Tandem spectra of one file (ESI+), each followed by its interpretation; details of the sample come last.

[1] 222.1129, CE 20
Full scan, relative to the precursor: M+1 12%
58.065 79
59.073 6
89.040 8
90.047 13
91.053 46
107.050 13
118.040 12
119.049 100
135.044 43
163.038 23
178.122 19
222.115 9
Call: Ion formula C12H16NO3+; adduct and structure open. Elutes at 1.4 min.
Peak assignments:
  222.115: C12H16NO3+ (precursor)
  178.122: C11H16NO+ loss of CO2
  163.038: C9H7O3+ loss of C3H9N
  135.044: C8H7O2+ loss of C4H9NO
  119.049: C8H7O+
  107.050: C7H7O+
  90.047: C7H6+•
  58.065: C3H8N+

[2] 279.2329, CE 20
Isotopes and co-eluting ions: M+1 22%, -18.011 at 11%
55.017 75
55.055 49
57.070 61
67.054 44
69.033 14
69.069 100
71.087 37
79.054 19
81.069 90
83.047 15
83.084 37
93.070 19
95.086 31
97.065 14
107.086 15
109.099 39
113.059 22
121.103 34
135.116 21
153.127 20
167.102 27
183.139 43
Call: Ion formula C18H31O2+; adduct and structure open. Elutes at 1.4 min.
Peak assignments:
  183.139: C11H19O2+ loss of C7H12
  153.127: C10H17O+
  135.116: C10H15+
  113.059: C6H9O2+
  107.086: C8H11+
  97.065: C6H9O+
  95.086: C7H11+
  93.070: C7H9+
  81.069: C6H9+
  79.054: C6H7+
  69.069: C5H9+
  69.033: C4H5O+
  67.054: C5H7+
  57.070: C4H9+
  55.055: C4H7+
  55.017: C3H3O+

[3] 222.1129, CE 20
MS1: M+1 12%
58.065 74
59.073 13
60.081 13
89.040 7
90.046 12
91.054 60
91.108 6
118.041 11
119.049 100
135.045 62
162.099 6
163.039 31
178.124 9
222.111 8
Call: Ion formula C12H16NO3+; adduct and structure open. Elutes at 1.4 min.
Peak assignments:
  222.111: C12H16NO3+ (precursor)
  163.039: C9H7O3+ loss of C3H9N
  135.045: C8H7O2+ loss of C4H9NO
  119.049: C8H7O+
  118.041: C8H6O+•
  91.054: C7H7+
  90.046: C7H6+•
  60.081: C3H10N+
  58.065: C3H8N+

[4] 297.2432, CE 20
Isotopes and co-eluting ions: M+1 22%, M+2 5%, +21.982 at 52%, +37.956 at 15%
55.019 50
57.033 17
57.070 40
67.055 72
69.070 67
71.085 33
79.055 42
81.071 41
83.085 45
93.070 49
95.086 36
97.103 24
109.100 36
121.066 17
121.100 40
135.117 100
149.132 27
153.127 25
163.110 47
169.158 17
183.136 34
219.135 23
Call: Ion formula C18H33O3+; adduct and structure open. Elutes at 1.4 min.
Peak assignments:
  169.158: C11H21O+
  153.127: C10H17O+
  149.132: C11H17+
  135.117: C10H15+
  121.100: C9H13+
  95.086: C7H11+
  93.070: C7H9+
  83.085: C6H11+
  81.071: C6H9+
  79.055: C6H7+
  71.085: C5H11+
  69.070: C5H9+
  67.055: C5H7+
  57.070: C4H9+
  57.033: C3H5O+

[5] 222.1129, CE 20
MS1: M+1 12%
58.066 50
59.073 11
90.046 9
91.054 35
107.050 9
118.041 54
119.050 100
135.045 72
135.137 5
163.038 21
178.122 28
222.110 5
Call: Ion formula C12H16NO3+; adduct and structure open. Elutes at 1.5 min.
Peak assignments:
  222.110: C12H16NO3+ (precursor)
  178.122: C11H16NO+ loss of CO2
  163.038: C9H7O3+ loss of C3H9N
  135.045: C8H7O2+ loss of C4H9NO
  119.050: C8H7O+
  118.041: C8H6O+•
  107.050: C7H7O+
  91.054: C7H7+
  58.066: C3H8N+

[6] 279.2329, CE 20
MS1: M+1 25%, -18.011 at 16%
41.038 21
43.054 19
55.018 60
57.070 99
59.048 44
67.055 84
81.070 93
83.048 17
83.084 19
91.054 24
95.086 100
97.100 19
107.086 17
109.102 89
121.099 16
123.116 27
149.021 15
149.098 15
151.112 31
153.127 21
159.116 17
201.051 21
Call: Ion formula C18H31O2+; adduct and structure open. Elutes at 1.5 min.
Peak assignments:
  153.127: C10H17O+
  151.112: C10H15O+
  123.116: C9H15+
  107.086: C8H11+
  95.086: C7H11+
  91.054: C7H7+
  81.070: C6H9+
  67.055: C5H7+
  59.048: C3H7O+
  57.070: C4H9+
  55.018: C3H3O+
  43.054: C3H7+
  41.038: C3H5+

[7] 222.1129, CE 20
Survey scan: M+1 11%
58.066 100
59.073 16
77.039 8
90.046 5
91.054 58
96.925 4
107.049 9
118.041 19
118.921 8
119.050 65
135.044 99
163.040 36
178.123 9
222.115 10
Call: Ion formula C12H16NO3+; adduct and structure open. Elutes at 1.6 min.
Peak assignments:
  222.115: C12H16NO3+ (precursor)
  178.123: C11H16NO+ loss of CO2
  163.040: C9H7O3+ loss of C3H9N
  135.044: C8H7O2+ loss of C4H9NO
  118.041: C8H6O+•
  107.049: C7H7O+
  91.054: C7H7+
  77.039: C6H5+
  58.066: C3H8N+

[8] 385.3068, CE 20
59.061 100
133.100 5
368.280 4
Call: Best ion formula, uncertain: C21H41N2O4+. Elutes at 1.6 min.
Peak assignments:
  368.280: C21H38NO4+ loss of NH3
  59.061: C2H7N2+

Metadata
Species named by the depositors: Mesocricetus auratus
Mass spectrometer: Agilent 6545 QTOF
This injection: chromatography: Reversed phase; Agilent InfinityLab Poroshell 120 EC-C18 (100 x 3mm,2.7um); material: Brain
Dataset: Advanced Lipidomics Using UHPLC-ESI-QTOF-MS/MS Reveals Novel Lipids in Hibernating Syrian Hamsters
